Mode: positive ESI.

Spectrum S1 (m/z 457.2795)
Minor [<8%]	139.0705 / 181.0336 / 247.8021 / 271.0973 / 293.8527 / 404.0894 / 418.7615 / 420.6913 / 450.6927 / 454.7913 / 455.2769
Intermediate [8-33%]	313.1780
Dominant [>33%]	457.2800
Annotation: No confident match or formula. Elutes at 860 s.

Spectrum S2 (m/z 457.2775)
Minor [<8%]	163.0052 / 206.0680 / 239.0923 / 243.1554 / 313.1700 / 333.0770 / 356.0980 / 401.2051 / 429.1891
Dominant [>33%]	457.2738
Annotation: Unknown. Elutes at 867 s.

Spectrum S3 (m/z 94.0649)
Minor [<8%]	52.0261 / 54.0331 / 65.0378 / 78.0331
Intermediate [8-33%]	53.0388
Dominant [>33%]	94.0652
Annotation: Composition C6H8N+; not identified further. Elutes at 890 s.
Peaks: 53.0388 C4H5+ (loss of C2H3N); 54.0331 C3H4N+ (loss of C3H4); 65.0378 C5H5+ (loss of CH3N); 78.0331 C5H4N+ (loss of CH4); 94.0652 C6H8N+ precursor

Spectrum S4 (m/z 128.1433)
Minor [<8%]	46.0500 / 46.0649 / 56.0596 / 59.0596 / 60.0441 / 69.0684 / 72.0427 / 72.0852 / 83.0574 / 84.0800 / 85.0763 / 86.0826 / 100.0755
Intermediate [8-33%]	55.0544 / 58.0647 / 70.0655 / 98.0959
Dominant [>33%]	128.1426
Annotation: Ion C8H18N+, likely [M+H]+ of C8H17N; structure open. Elutes at 958 s.
Peaks: 46.0649 C2H8N+ (loss of C6H10); 55.0544 C4H7+ (loss of C4H11N); 58.0647 C3H8N+ (loss of C5H10); 70.0655 C4H8N+ (loss of C4H10); 84.0800 C5H10N+ (loss of C3H8); 98.0959 C6H12N+ (loss of C2H6); 128.1426 C8H18N+ precursor

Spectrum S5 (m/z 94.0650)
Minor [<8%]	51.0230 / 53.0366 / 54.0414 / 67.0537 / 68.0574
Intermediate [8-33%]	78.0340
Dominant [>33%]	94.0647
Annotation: Composition C6H8N+; not identified further. Elutes at 867 s.
Peaks: 51.0230 C4H3+ (loss of C2H5N); 67.0537 C5H7+ (loss of HCN); 78.0340 C5H4N+ (loss of CH4); 94.0647 C6H8N+ precursor

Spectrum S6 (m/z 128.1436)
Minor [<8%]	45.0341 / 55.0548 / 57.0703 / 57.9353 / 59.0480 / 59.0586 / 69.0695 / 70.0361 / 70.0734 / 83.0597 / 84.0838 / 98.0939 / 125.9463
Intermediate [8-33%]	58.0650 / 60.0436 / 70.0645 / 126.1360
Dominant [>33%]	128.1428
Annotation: Ion C8H18N+, likely [M+H]+ of C8H17N; structure open. Elutes at 946 s.
Peaks: 55.0548 C4H7+ (loss of C4H11N); 57.0703 C4H9+ (loss of C4H9N); 58.0650 C3H8N+ (loss of C5H10); 69.0695 C5H9+ (loss of C3H9N); 70.0645 C4H8N+ (loss of C4H10)

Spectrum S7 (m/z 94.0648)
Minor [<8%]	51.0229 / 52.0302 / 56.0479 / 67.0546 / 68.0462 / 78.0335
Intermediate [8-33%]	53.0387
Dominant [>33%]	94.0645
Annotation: Composition C6H8N+; not identified further. Elutes at 843 s.
Peaks: 51.0229 C4H3+ (loss of C2H5N); 53.0387 C4H5+ (loss of C2H3N); 67.0546 C5H7+ (loss of HCN); 78.0335 C5H4N+ (loss of CH4); 94.0645 C6H8N+ precursor

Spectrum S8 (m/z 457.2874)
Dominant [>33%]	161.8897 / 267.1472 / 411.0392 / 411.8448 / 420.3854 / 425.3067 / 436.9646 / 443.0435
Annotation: Unknown. Elutes at 940 s.

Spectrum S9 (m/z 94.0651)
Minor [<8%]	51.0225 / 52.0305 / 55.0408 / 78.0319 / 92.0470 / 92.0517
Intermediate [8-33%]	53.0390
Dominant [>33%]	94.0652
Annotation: Composition C6H8N+; not identified further. Elutes at 845 s.
Peaks: 51.0225 C4H3+ (loss of C2H5N); 53.0390 C4H5+ (loss of C2H3N); 94.0652 C6H8N+ precursor

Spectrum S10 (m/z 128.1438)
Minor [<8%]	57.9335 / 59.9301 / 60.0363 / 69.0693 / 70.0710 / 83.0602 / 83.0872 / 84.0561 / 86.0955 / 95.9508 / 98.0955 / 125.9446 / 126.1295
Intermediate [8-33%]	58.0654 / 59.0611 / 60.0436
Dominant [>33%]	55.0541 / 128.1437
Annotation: Ion C8H18N+, likely [M+H]+ of C8H17N; structure open. Elutes at 912 s.
Peaks: 55.0541 C4H7+ (loss of C4H11N); 58.0654 C3H8N+ (loss of C5H10); 69.0693 C5H9+ (loss of C3H9N); 86.0955 C5H12N+ (loss of C3H6); 98.0955 C6H12N+ (loss of C2H6); 128.1437 C8H18N+ precursor

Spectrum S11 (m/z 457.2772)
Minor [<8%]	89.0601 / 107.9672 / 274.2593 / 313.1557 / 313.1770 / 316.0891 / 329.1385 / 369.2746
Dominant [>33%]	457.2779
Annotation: Not annotated. Elutes at 854 s.

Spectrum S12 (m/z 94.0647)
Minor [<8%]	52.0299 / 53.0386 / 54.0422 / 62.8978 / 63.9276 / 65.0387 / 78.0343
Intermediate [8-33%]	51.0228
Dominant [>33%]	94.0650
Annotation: Composition C6H8N+; not identified further. Elutes at 891 s.
Peaks: 51.0228 C4H3+ (loss of C2H5N); 53.0386 C4H5+ (loss of C2H3N); 65.0387 C5H5+ (loss of CH3N); 78.0343 C5H4N+ (loss of CH4); 94.0650 C6H8N+ precursor

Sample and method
Organism: Dictyotales
MS platform: UHPLC-ESI-MS qTof
Preparation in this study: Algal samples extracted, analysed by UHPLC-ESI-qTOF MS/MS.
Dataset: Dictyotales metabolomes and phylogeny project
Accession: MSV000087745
